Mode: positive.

{"spectrum": 1, "precursor_mz": 475.2920, "charge_state": "1+", "peaks": [[449.237, 4], [437.234, 5], [405.213, 6, "C20H29N4O5+ (C5H10 lost)"], [393.208, 3], [376.219, 5], [361.180, 3], [349.180, 9, "C23H25O3+"], [322.163, 4], [305.161, 4], [299.137, 4], [247.141, 3], [230.156, 13], [229.155, 100, "C11H21N2O3+"], [219.148, 18, "C13H19N2O+"], [183.148, 4, "C10H19N2O+"], [177.112, 3], [133.086, 3], [120.080, 29, "C8H10N+"]]}
Ion C25H39N4O5+, likely [M+H]+ of C25H38N4O5; structure open. Confidence 0.95. RT 274 s.
Candidates for C25H38N4O5 [M+H]+, with the chance of each: CCC(C)C(NC(=O)C1CCCN1C(=O)C(Cc1ccccc1)NC(=O)C(N)C(C)C)C(=O)O (in silico) (0.12); CC(C)CC(NC(=O)C1CCCN1C(=O)C(Cc1ccccc1)NC(=O)C(N)C(C)C)C(=O)O (in silico) (0.05); not listed (0.83)

{"spectrum": 2, "precursor_mz": 282.1705, "charge_state": "1+", "peaks": [[265.163, 13], [264.160, 56, "C15H22NO3+ (H2O lost)"], [247.152, 8], [246.149, 48, "C15H20NO2+ (2 H2O lost)"], [222.148, 8, "C13H20NO2+ (C2H4O2 lost)"], [218.153, 13, "C14H20NO+ (CH2O2 + H2O lost)"], [204.137, 7, "C13H18NO+ (C2H6O3 lost)"], [196.133, 15, "C11H18NO2+ (C4H6O2 lost)"], [167.126, 7], [166.122, 49, "C10H16NO+"], [155.125, 10], [154.123, 100, "C9H16NO+"], [152.107, 15, "C9H14NO+"], [138.128, 17, "C9H16N+"], [137.095, 8, "C9H13O+"], [111.044, 41, "C6H7O2+"], [110.059, 4], [109.101, 6, "C8H13+"]]}
Ion C15H24NO4+, likely [M+H]+ of C15H23NO4; structure open. Confidence 0.94. RT 277 s.

{"spectrum": 3, "precursor_mz": 282.1704, "charge_state": "1+", "peaks": [[265.162, 11], [264.159, 62, "C15H22NO3+ (H2O lost)"], [247.152, 11], [246.148, 48, "C15H20NO2+ (2 H2O lost)"], [222.149, 7, "C13H20NO2+ (C2H4O2 lost)"], [218.152, 13, "C14H20NO+ (CH2O2 + H2O lost)"], [204.139, 7, "C13H18NO+ (C2H6O3 lost)"], [196.132, 16, "C11H18NO2+ (C4H6O2 lost)"], [167.126, 7], [166.122, 60, "C10H16NO+"], [155.126, 12], [154.123, 100, "C9H16NO+"], [152.106, 18, "C9H14NO+"], [138.128, 27, "C9H16N+"], [137.096, 7, "C9H13O+"], [119.086, 6, "C9H11+"], [111.044, 55, "C6H7O2+"], [95.086, 6, "C7H11+"]]}
Ion C15H24NO4+, likely [M+H]+ of C15H23NO4; structure open. Confidence 0.93. RT 278 s.

{"spectrum": 4, "precursor_mz": 250.1432, "charge_state": "1+", "peaks": [[250.147, 27], [210.141, 11], [196.133, 31, "C11H18NO2+ (C3H2O lost)"], [179.128, 11], [178.122, 10, "C11H16NO+ (C3H4O2 lost)"], [168.130, 10], [167.128, 17], [166.121, 100, "C10H16NO+ (C4H4O2 lost)"], [153.054, 11, "C8H9O3+ (C6H11N lost)"], [144.082, 10], [141.075, 11], [138.127, 42, "C9H16N+"], [124.079, 10], [115.961, 14], [112.111, 9, "C7H14N+"], [98.975, 11], [96.974, 12], [93.060, 10]]}
Ion formula C14H20NO3+; adduct and structure open. Confidence 0.92. RT 294 s.

{"spectrum": 5, "precursor_mz": 464.1893, "charge_state": "1+", "peaks": [[464.191, 6, "C23H30NO9+ (precursor)"], [344.171, 15, "C16H26NO7+"], [343.159, 5], [290.165, 3], [289.160, 14], [288.158, 79, "C17H22NO3+"], [285.161, 3], [255.063, 10, "C15H11O4+"], [204.073, 14], [203.069, 100, "C12H11O3+"], [175.074, 6, "C11H11O2+"], [171.044, 7, "C11H7O2+"], [161.058, 3], [152.106, 6, "C9H14NO+"], [150.059, 4], [143.050, 3], [137.059, 20, "C8H9O2+"], [115.053, 4]]}
Ion C23H30NO9+, likely [M+H]+ of C23H29NO9; structure open. Class: Organooxygen compounds. Confidence 0.91. RT 298 s.
Candidates for C23H29NO9 [M+H]+, with the chance of each: COc1cc(C=CC=CC(=O)N2CCCCC2)ccc1OC1OC(C(=O)O)C(O)C(O)C1O (in silico) (0.20); not listed (0.80)

{"spectrum": 6, "precursor_mz": 1311.6200, "charge_state": "1+", "peaks": [[633.398, 6], [615.386, 9], [458.370, 10], [457.366, 32, "C30H49O3+"], [440.358, 17], [439.356, 45, "C30H47O2+"], [422.352, 9], [421.345, 29, "C30H45O+"], [337.110, 12, "C13H21O10+"], [241.069, 6, "C11H13O6+"], [206.074, 7], [205.070, 100, "C8H13O6+"], [187.059, 7, "C8H11O5+"], [163.060, 23, "C6H11O5+"], [159.027, 8], [145.049, 48, "C6H9O4+"], [141.017, 10, "C6H5O4+"], [127.039, 12, "C6H7O3+"]]}
Ion formula C61H99O30+; adduct and structure open. Class: Organooxygen compounds. Confidence 0.98. RT 310 s.

{"spectrum": 7, "precursor_mz": 468.3061, "charge_state": "1+", "peaks": [[468.306, 100, "C24H42N3O6+ (precursor)"], [451.290, 3], [424.318, 4, "C23H42N3O4+ (CO2 lost)"], [423.301, 11], [422.301, 23, "C23H40N3O4+ (CH2O2 lost)"], [298.170, 5], [280.157, 3], [277.217, 5], [262.145, 3], [166.124, 3], [157.075, 5, "C10H9N2+"], [156.076, 43, "C6H10N3O2+"], [155.106, 3, "C9H15O2+"], [147.116, 3, "C11H15+"], [111.072, 3], [111.057, 4], [110.071, 37, "C5H8N3+"], [109.100, 4, "C8H13+"]]}
Ion C24H42N3O6+, likely [M+H]+ of C24H41N3O6; structure open. Confidence 0.91. RT 313 s.

{"spectrum": 8, "precursor_mz": 551.2159, "charge_state": "1+", "peaks": [[551.216, 2, "C27H36ClN2O8+ (precursor)"], [376.186, 1], [375.183, 3], [349.160, 1], [300.138, 1], [299.141, 2], [204.047, 3], [203.043, 28], [202.048, 15], [201.047, 100, "C13H10Cl+"], [193.076, 1], [184.063, 1], [173.128, 4], [167.079, 2], [166.078, 11, "C13H10+•"], [165.070, 6, "C13H9+"], [136.079, 1]]}
Ion formula C27H36ClN2O8+; adduct and structure open. Class: Benzene and substituted derivatives. Confidence 0.97. RT 333 s.

{"spectrum": 9, "precursor_mz": 546.3538, "charge_state": "1+", "peaks": [[546.354, 93, "C30H48N3O6+ (precursor)"], [529.346, 8], [528.344, 32, "C30H46N3O5+ (H2O lost)"], [511.334, 17], [510.330, 35, "C30H44N3O4+ (2 H2O lost)"], [493.326, 16], [492.321, 40, "C30H42N3O3+ (3 H2O lost)"], [446.313, 7], [355.261, 4, "C24H35O2+"], [337.252, 21, "C24H33O+"], [319.241, 9, "C24H31+"], [299.138, 10], [274.144, 22], [201.044, 5], [189.051, 4], [157.079, 12], [156.076, 100, "C6H10N3O2+"], [110.071, 38, "C5H8N3+ histidine immonium"]]}
His-CA, C30H47N3O6, [M+H]+, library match (level 2). SMILES CC(CCC(=O)NC(Cc1c[nH]cn1)C(=O)O)C1CCC2C3C(O)CC4CC(O)CCC4(C)C3CC(O)C12C. RT 337 s.

{"spectrum": 10, "precursor_mz": 274.1436, "charge_state": "1+", "peaks": [[274.143, 21, "C16H20NO3+ (precursor)"], [190.057, 16], [189.054, 100, "C11H9O3+ (C5H11N lost)"], [172.049, 3], [171.044, 28, "C11H7O2+"], [162.061, 5], [161.059, 32, "C10H9O2+"], [152.106, 11, "C9H14NO+"], [151.098, 10], [148.049, 4], [147.044, 24, "C9H7O2+"], [143.048, 25, "C10H7O+"], [133.065, 24, "C9H9O+"], [123.044, 25, "C7H7O2+"], [119.049, 5, "C8H7O+"], [115.054, 25, "C9H7+"], [112.075, 5, "C6H10NO+"], [105.069, 9, "C8H9+"]]}
Ion formula C16H20NO3+; adduct and structure open. Confidence 1.00. RT 337 s.

{"spectrum": 11, "precursor_mz": 537.3903, "charge_state": "1+", "peaks": [[537.390, 100, "C30H53N2O6+ (precursor)"], [520.381, 9], [519.379, 29, "C30H51N2O5+ (H2O lost)"], [502.374, 14], [501.369, 33, "C30H49N2O4+ (2 H2O lost)"], [485.361, 10], [484.360, 18], [483.357, 56, "C30H47N2O3+ (3 H2O lost)"], [338.256, 13], [337.252, 47], [319.241, 16], [227.143, 9, "C16H19O+"], [213.163, 9, "C16H21+"], [201.048, 9], [157.102, 8], [147.111, 27], [130.085, 31, "C6H12NO2+"], [129.103, 18, "C6H13N2O+"]]}
Formula C30H52N2O6, ion [M+H]+. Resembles Lys-CA (CC(CCC(=O)NC(CCCCN)C(=O)O)C1CCC2C3C(O)CC4CC(O)CCC4(C)C3CC(O)C12C) but not peak for peak; possibly an isomer. RT 341 s.

{"spectrum": 12, "precursor_mz": 1191.5792, "charge_state": "1+", "peaks": [[597.373, 7], [457.366, 10, "C30H49O3+"], [440.356, 8], [439.357, 24, "C30H47O2+"], [422.344, 5], [421.343, 16, "C30H45O+"], [248.086, 20], [247.081, 100, "C10H15O7+"], [229.070, 16, "C10H13O6+"], [201.163, 5, "C15H21+"], [187.060, 34, "C8H11O5+"], [175.057, 5], [169.048, 22, "C8H9O4+"], [163.060, 10, "C6H11O5+"], [145.049, 5, "C6H9O4+"], [141.018, 13, "C6H5O4+"], [127.039, 19, "C6H7O3+"], [109.027, 16, "C6H5O2+"]]}
Ion C57H91O26+, likely [M+H]+ of C57H90O26; structure open. Confidence 0.91. RT 350 s.

{"spectrum": 13, "precursor_mz": 375.1837, "charge_state": "1+", "peaks": [[204.046, 2], [203.044, 22], [202.050, 10], [201.047, 100, "C13H10Cl+"], [193.075, 2, "C13H9N2+"], [167.081, 4], [166.078, 29, "C13H10+•"], [165.070, 13, "C13H9+"]]}
[M+H]+ of Hydroxyzine (C21H27ClN2O2); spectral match. OCCOCCN1CCN(C(c2ccccc2)c2ccc(Cl)cc2)CC1. RT 357 s.

{"spectrum": 14, "precursor_mz": 375.1836, "charge_state": "1+", "peaks": [[204.046, 2], [203.043, 23], [202.049, 10], [201.047, 100, "C13H10Cl+"], [193.075, 3, "C13H9N2+"], [183.080, 1, "C13H11O+"], [167.080, 4], [166.078, 33, "C13H10+•"], [165.069, 12, "C13H9+"]]}
Neutral formula C21H27ClN2O2 ([M+H]+); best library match Hydroxyzine, SMILES OCCOCCN1CCN(C(c2ccccc2)c2ccc(Cl)cc2)CC1. RT 358 s.

{"spectrum": 15, "precursor_mz": 747.3787, "charge_state": "1+", "peaks": [[375.278, 2], [374.275, 11], [373.272, 37, "C24H37O3+"], [357.269, 5], [356.264, 30], [355.263, 100, "C24H35O2+"], [338.255, 2], [337.250, 4, "C24H33O+"], [319.242, 3], [313.216, 1], [259.170, 1], [247.167, 2], [245.154, 5, "C16H21O2+"], [241.193, 2], [227.179, 2], [227.141, 1], [213.162, 3], [159.116, 2]]}
Ion formula C36H59O16+; adduct and structure open. Class: Steroids and steroid derivatives. Confidence 1.00. RT 360 s.

{"spectrum": 16, "precursor_mz": 975.5170, "charge_state": "1+", "peaks": [[615.393, 15, "C29H59O13+"], [597.374, 13, "C36H53O7+"], [458.367, 28], [457.367, 85, "C30H49O3+"], [440.356, 26], [439.354, 100, "C30H47O2+"], [422.350, 16], [421.345, 50, "C30H45O+"], [263.198, 18], [215.176, 12], [203.179, 13, "C15H23+"], [189.159, 14], [175.147, 12, "C13H19+"], [163.060, 30, "C6H11O5+"], [159.028, 20, "C6H7O5+"], [149.132, 13, "C11H17+"], [145.049, 22, "C6H9O4+"], [141.018, 26, "C6H5O4+"]]}
Ion C48H79O20+, likely [M+H]+ of C48H78O20; structure open. Confidence 0.93. RT 374 s.

{"spectrum": 17, "precursor_mz": 521.3953, "charge_state": "1+", "peaks": [[521.394, 76, "C30H53N2O5+ (precursor)"], [504.389, 40], [503.384, 100, "C30H51N2O4+ (H2O lost)"], [486.374, 20], [485.372, 70, "C30H49N2O3+ (2 H2O lost)"], [340.271, 8], [339.268, 20], [337.252, 10], [321.255, 9], [239.176, 8], [229.160, 9], [227.178, 8], [201.163, 14, "C15H21+"], [161.133, 11, "C12H17+"], [159.118, 7], [147.113, 56, "C6H15N2O2+"], [130.087, 28, "C6H12NO2+"], [129.102, 32, "C6H13N2O+"]]}
Lys-DCA, CC(CCC(=O)NC(CCCCN)C(=O)O)C1CCC2C3CCC4CC(O)CCC4(C)C3CC(O)C12C or a close isomer (C30H52N2O5, [M+H]+). Confidence 0.93. RT 376 s.
Candidates for C30H52N2O5 [M+H]+, with the chance of each: Lys-DCA, CC(CCC(=O)NC(CCCCN)C(=O)O)C1CCC2C3CCC4CC(O)CCC4(C)C3CC(O)C12C (0.15); CC(CCC(=O)NCCCCC(N)C(=O)O)C1CCC2C3CCC4CC(O)CCC4(C)C3CC(O)C12C (0.03); not listed (0.82)

{"spectrum": 18, "precursor_mz": 395.2902, "charge_state": "1+", "peaks": [[377.278, 86, "C22H37N2O3+ (H2O lost)"], [360.261, 54], [359.267, 100, "C22H35N2O2+ (2 H2O lost)"], [330.242, 96, "C21H32NO2+ (CH7NO2 lost)"], [273.185, 60], [255.170, 33, "C13H23N2O3+"], [245.189, 62, "C17H25O+"], [204.142, 29], [185.131, 28, "C14H17+"], [175.075, 42, "C11H11O2+"], [163.075, 45, "C10H11O2+"], [161.096, 28, "C11H13O+"], [157.100, 35], [151.075, 44, "C9H11O2+"], [147.079, 65, "C10H11O+"], [131.087, 31], [129.070, 28, "C10H9+"], [109.102, 38, "C8H13+"]]}
Best ion formula, uncertain: C22H39N2O4+. Confidence 0.54. RT 379 s.

{"spectrum": 19, "precursor_mz": 288.1601, "charge_state": "1+", "peaks": [[288.159, 7, "C17H22NO3+ (precursor)"], [204.074, 13], [203.071, 100, "C12H11O3+ (C5H11N lost)"], [188.046, 13, "C11H8O3+•"], [175.075, 12, "C11H11O2+"], [172.048, 4], [171.044, 21, "C11H7O2+"], [161.058, 9], [160.052, 14, "C10H8O2+•"], [152.107, 4], [151.099, 3], [144.055, 5], [143.049, 17, "C10H7O+"], [138.063, 4], [137.060, 38, "C8H9O2+"], [132.057, 5], [116.059, 3], [115.054, 21, "C9H7+"]]}
Ion formula C17H22NO3+; adduct and structure open. Class: Phenols. Confidence 1.00. RT 382 s.

{"spectrum": 20, "precursor_mz": 585.3278, "charge_state": "1+", "peaks": [[374.278, 6], [373.274, 21, "C24H37O3+"], [357.269, 4], [356.266, 30], [355.263, 100, "C24H35O2+"], [337.252, 5], [319.241, 4], [288.158, 2], [261.183, 2], [259.169, 2], [247.167, 4, "C16H23O2+"], [245.153, 4, "C16H21O2+"], [241.195, 2], [227.179, 3], [227.141, 2], [213.163, 4, "C16H21+"], [207.140, 3], [147.116, 2]]}
Ion formula C30H49O11+; adduct and structure open. Confidence 0.99. RT 383 s.
Candidates for C30H48O11 [M+H]+, with the chance of each: hyocholate 6-O-(beta-glucuronate), CC(CCC(=O)O)C1CCC2C3C(O)C(OC4OC(C(=O)O)C(O)C(O)C4O)C4CC(O)CCC4(C)C3CCC12C (0.08); CC(CCC(=O)O)C1CCC2C3C(OC4OC(C(=O)O)C(O)C(O)C4O)C(O)C4CC(O)CCC4(C)C3CCC12C (0.06); not listed (0.86)

{"spectrum": 21, "precursor_mz": 450.3219, "charge_state": "1+", "peaks": [[415.304, 39], [414.300, 100, "C26H40NO3+ (2 H2O lost)"], [340.268, 25], [339.269, 62, "C24H35O+"], [321.257, 36, "C24H33+"], [254.203, 23], [215.180, 42], [201.163, 51, "C15H21+"], [177.127, 25, "C12H17O+"], [175.149, 23], [163.110, 24], [161.132, 34, "C12H17+"], [159.115, 18], [158.082, 29, "C7H12NO3+"], [149.132, 23, "C11H17+"], [121.102, 19], [119.087, 26], [107.087, 21]]}
Formula C26H43NO5, ion [M+H]+. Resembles Glycoursodeoxycholic acid (CC(CCC(=O)NCC(=O)O)C1CCC2C3C(O)CC4CC(O)CCC4(C)C3CCC12C) but not peak for peak; possibly an isomer. Alternative with the same formula: glycodeoxycholic acid (CC(CCC(=O)NCC(=O)O)C1CCC2C3CCC4CC(O)CCC4(C)C3CC(O)C12C). Belongs to Lipids and lipid-like molecules > Steroids and steroid derivatives. RT 389 s.

{"spectrum": 22, "precursor_mz": 353.2475, "charge_state": "1+", "peaks": [[317.227, 45, "C24H29+ (2 H2O lost)"], [297.185, 52, "C20H25O2+ (C4H8 lost)"], [271.167, 37, "C18H23O2+ (C6H10 lost)"], [253.158, 51, "C18H21O+"], [245.152, 53, "C16H21O2+"], [235.148, 78, "C18H19+"], [227.142, 37, "C16H19O+"], [225.163, 43, "C17H21+"], [209.132, 58, "C16H17+"], [199.148, 54, "C15H19+"], [185.132, 95, "C14H17+"], [183.117, 62, "C14H15+"], [171.116, 49, "C13H15+"], [170.107, 34], [169.101, 43, "C13H13+"], [157.101, 74, "C12H13+"], [145.101, 99, "C11H13+"], [143.085, 100, "C11H11+"]]}
Ion formula C24H33O2+; adduct and structure open. Class: Steroids and steroid derivatives. Confidence 1.00. RT 393 s.

{"spectrum": 23, "precursor_mz": 813.5514, "charge_state": "1+", "peaks": [[407.279, 5, "C24H39O5+"], [390.271, 14], [389.268, 48, "C24H37O4+"], [373.272, 13, "C24H37O3+"], [372.260, 10], [371.258, 43, "C24H35O3+"], [356.262, 7], [355.262, 39, "C24H35O2+"], [354.250, 22], [353.247, 100, "C24H33O2+"], [336.240, 8], [335.237, 32, "C24H31O+"], [317.226, 7, "C24H29+"], [272.175, 5], [271.168, 19, "C18H23O2+"], [253.155, 4], [245.153, 15, "C16H21O2+"], [227.145, 4]]}
Ion formula C48H77O10+; adduct and structure open. Class: Steroids and steroid derivatives. Confidence 1.00. RT 394 s.

{"spectrum": 24, "precursor_mz": 661.3516, "charge_state": "1+", "peaks": [[625.328, 14, "C35H49N2O6S+ (2 H2O lost)"], [609.317, 11, "C31H49N2O8S+ (C4H4 lost)"], [608.323, 20, "C32H50NO8S+ (C3H3N lost)"], [607.316, 48], [355.263, 11, "C24H35O2+"], [338.254, 32], [337.252, 100], [320.243, 12, "C16H34NO5+"], [319.243, 25, "C21H35S+"], [272.078, 15], [271.074, 92], [254.049, 21, "C11H12NO4S+"], [227.142, 13, "C16H19O+"], [225.068, 25, "C10H13N2O2S+"], [208.042, 63, "C10H10NO2S+"], [182.027, 41, "C8H8NO2S+"], [166.031, 13, "C8H8NOS+"], [140.017, 16, "C6H6NOS+"]]}
Ion C35H53N2O8S+, likely [M+H]+ of C35H52N2O8S; structure open. Class: Steroids and steroid derivatives. Confidence 0.93. RT 401 s.
Candidates for C35H52N2O8S [M+H]+, with the chance of each: CC(=O)Nc1ccc(O)c(SCC(NC(=O)CCC(C)C2CCC3C4C(O)CC5CC(O)CCC5(C)C4CC(O)C23C)C(=O)O)c1 (in silico) (0.22); not listed (0.78)

{"spectrum": 25, "precursor_mz": 483.3308, "charge_state": "1+", "peaks": [[447.311, 14, "C27H43O5+ (2 H2O lost)"], [430.302, 30], [429.300, 100, "C27H41O4+ (3 H2O lost)"], [338.255, 12], [337.251, 45], [319.242, 27, "C24H31+"], [295.201, 10], [229.157, 8, "C16H21O+"], [227.177, 12], [227.142, 20, "C16H19O+"], [213.164, 19, "C16H21+"], [211.147, 13, "C16H19+"], [209.133, 16, "C16H17+"], [199.148, 8, "C15H19+"], [189.128, 8], [159.117, 13, "C12H15+"], [147.116, 10, "C11H15+"], [145.102, 8]]}
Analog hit: a known compound | CCC(O)COC(=O)CCC(C)C1CCC2C3C(O)CC4CC(O)CCC4(C)C3CC(O)C12C | [M+H]+ | delta +1.9793 | +O -CH2. Formula C27H46O7, [M+H]+. Treat the relationship as a lead only. RT 405 s.

{"spectrum": 26, "precursor_mz": 572.3579, "charge_state": "1+", "peaks": [[536.332, 14], [519.327, 33], [518.327, 72, "C33H44NO4+ (3 H2O lost)"], [449.143, 15], [448.138, 57], [338.258, 22, "C24H34O+•"], [337.251, 69, "C24H33O+"], [319.241, 43, "C24H31+"], [264.122, 18, "C14H18NO4+"], [229.158, 13, "C16H21O+"], [213.161, 26], [209.132, 19, "C16H17+"], [199.148, 19, "C15H19+"], [182.080, 100, "C9H12NO3+"], [166.088, 16], [165.054, 23, "C9H9O3+"], [136.074, 36], [119.084, 13]]}
C33H49NO7, [M+H]+: Tyr-CA or an isomer (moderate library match). CC(CCC(=O)NC(Cc1ccc(O)cc1)C(=O)O)C1CCC2C3C(O)CC4CC(O)CCC4(C)C3CC(O)C12C. RT 410 s.

{"spectrum": 27, "precursor_mz": 558.3456, "charge_state": "1+", "peaks": [[506.315, 11], [505.318, 37], [504.313, 100, "C29H46NO4S+ (3 H2O lost)"], [380.300, 17], [379.298, 36, "C27H39O+"], [351.303, 7, "C26H39+"], [255.210, 9, "C19H27+"], [253.194, 13, "C19H25+"], [250.110, 13, "C10H20NO4S+"], [241.195, 13, "C18H25+"], [227.179, 10, "C17H23+"], [215.180, 9, "C16H23+"], [213.162, 8, "C16H21+"], [199.148, 11, "C15H19+"], [159.116, 12, "C12H15+"], [145.100, 13, "C11H13+"], [126.022, 25, "C2H8NO3S+"], [107.085, 9, "C8H11+"]]}
Ion C29H52NO7S+, likely [M+H]+ of C29H51NO7S; structure open. Class: Steroids and steroid derivatives. Confidence 0.89. RT 416 s.
Candidates for C29H51NO7S [M+H]+, with the chance of each: CC(CCCC(C)C1CCC2C3C(O)CC4CC(O)CCC4(C)C3CC(O)C12C)C(=O)NCCS(=O)(=O)O (0.44); not listed (0.56)

{"spectrum": 28, "precursor_mz": 834.6096, "charge_state": "1+", "peaks": [[818.585, 1], [817.582, 3], [465.252, 2], [431.277, 13, "C26H39O5+"], [428.326, 1], [427.325, 8], [426.322, 27, "C24H44NO5+"], [392.289, 2], [391.284, 9, "C24H39O4+"], [375.280, 4], [374.276, 25], [373.274, 94, "C24H37O3+"], [357.270, 4], [356.267, 26], [355.264, 100, "C24H35O2+"], [337.252, 4, "C24H33O+"], [319.241, 1], [245.154, 1]]}
Ion formula C48H84NO10+; adduct and structure open. Class: Steroids and steroid derivatives. Confidence 0.97. RT 424 s.

{"spectrum": 29, "precursor_mz": 834.6093, "charge_state": "1+", "peaks": [[818.583, 1], [817.580, 3], [799.572, 2], [465.251, 2], [431.276, 13, "C26H39O5+"], [427.325, 7], [426.322, 27, "C24H44NO5+"], [392.286, 3], [391.284, 10, "C24H39O4+"], [375.279, 3], [374.277, 22], [373.274, 86, "C24H37O3+"], [357.270, 3], [356.267, 24], [355.263, 100, "C24H35O2+"], [337.251, 4, "C24H33O+"], [319.240, 1], [245.153, 2]]}
Ion formula C48H84NO10+; adduct and structure open. Confidence 0.97. RT 427 s.

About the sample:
Organisms in the study include: Homo sapiens, Rattus norvegicus
Instrument: maXis
Preparation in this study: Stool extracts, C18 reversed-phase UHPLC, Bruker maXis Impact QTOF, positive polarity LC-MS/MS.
Material: stool
Method: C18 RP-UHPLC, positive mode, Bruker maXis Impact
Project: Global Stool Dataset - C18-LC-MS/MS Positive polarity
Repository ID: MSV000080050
